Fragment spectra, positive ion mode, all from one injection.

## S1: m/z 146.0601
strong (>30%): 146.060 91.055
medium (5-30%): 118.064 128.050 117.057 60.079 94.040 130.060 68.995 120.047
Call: Ion formula C9H8NO+; adduct and structure open. Estimated probability 1.00. RT = 40 s.
Annotated peaks: 146.060 = C9H8NO+ precursor; 128.050 = C9H6N+ (loss of H2O); 118.064 = C8H8N+ (loss of CO); 91.055 = C7H7+ (loss of C2HNO)

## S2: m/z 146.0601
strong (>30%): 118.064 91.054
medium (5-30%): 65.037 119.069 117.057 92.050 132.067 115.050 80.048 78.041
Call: Ion formula C9H8NO+; adduct and structure open. Estimated probability 0.99. RT = 87 s.
Annotated peaks: 118.064 = C8H8N+ (loss of CO); 92.050 = C6H6N+ (loss of C3H2O); 91.054 = C7H7+ (loss of C2HNO); 80.048 = C5H6N+ (loss of C4H2O); 65.037 = C5H5+ (loss of C4H3NO)

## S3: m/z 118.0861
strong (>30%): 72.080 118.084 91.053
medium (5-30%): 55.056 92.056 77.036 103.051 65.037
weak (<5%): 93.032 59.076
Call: Ion formula C5H12NO2+; adduct and structure open. Estimated probability 1.00. RT = 92 s.
Annotated peaks: 118.084 = C5H12NO2+ precursor; 72.080 = C4H10N+ (loss of CH2O2); 65.037 = C5H5+ (loss of 2 H2O + NH3)

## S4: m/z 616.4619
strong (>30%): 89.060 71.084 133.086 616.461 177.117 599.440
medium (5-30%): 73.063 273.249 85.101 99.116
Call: Ion C30H66NO11+, likely [M+NH4]+ of C30H62O11; structure open. Likely class: Organooxygen compounds. Estimated probability 0.95. RT = 140 s.
Annotated peaks: 616.461 = C30H66NO11+ precursor; 599.440 = C30H63O11+ (loss of NH3); 133.086 = C6H13O3+; 99.116 = C7H15+; 89.060 = C4H9O2+; 85.101 = C6H13+; 71.084 = C5H11+
Ranked candidates for C30H62O11 [M+NH4]+: CCCCCCCCCCOCCOCCOCCOCCOCCOCCOCCOCCOCCOCCO 0.44; something else 0.56

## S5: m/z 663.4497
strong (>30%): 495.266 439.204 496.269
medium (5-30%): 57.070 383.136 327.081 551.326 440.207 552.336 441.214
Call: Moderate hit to Tris(2,4-di-tert-butylphenyl)phosphate, P(=O)(Oc1ccc(C(C)(C)C)cc1C(C)(C)C)(Oc1ccc(C(C)(C)C)cc1C(C)(C)C)Oc1ccc(C(C)(C)C)cc1C(C)(C)C; C42H63O4P as [M+H]+. The formula is firmer than the structure. RT = 227 s.
Annotated peaks: 551.326 = C34H48O4P+; 495.266 = C30H40O4P+; 441.214 = C26H34O4P+; 439.204 = C26H32O4P+; 383.136 = C22H24O4P+

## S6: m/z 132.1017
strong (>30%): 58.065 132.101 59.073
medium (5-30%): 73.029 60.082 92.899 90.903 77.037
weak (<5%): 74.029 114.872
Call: Ion formula C6H14NO2+; adduct and structure open. Estimated probability 1.00. RT = 255 s.
Annotated peaks: 132.101 = C6H14NO2+ precursor; 73.029 = C3H5O2+ (loss of C3H9N); 60.082 = C3H10N+ (loss of C3H4O2); 58.065 = C3H8N+ (loss of C3H6O2)
Ranked candidates for C6H13NO2 [M+H]+: Beta-alanine betaine, C[N+](C)(C)CCC(=O)[O-] 0.51; something else 0.49

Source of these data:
Organism: Antarctic bacteria
Instrument: Agilent QTOF
Preparation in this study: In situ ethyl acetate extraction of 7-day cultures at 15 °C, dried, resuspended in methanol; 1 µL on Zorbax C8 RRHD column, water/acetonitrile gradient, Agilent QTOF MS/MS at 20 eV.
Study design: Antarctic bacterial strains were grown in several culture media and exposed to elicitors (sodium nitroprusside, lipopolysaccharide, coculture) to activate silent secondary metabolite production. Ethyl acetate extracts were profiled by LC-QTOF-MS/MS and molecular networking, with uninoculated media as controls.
This injection: treatment: sodium nitroprusside (SNP)
Data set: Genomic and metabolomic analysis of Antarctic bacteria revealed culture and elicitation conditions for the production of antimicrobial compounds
Tags: Metabolome, Antarctic, Bacteria
MassIVE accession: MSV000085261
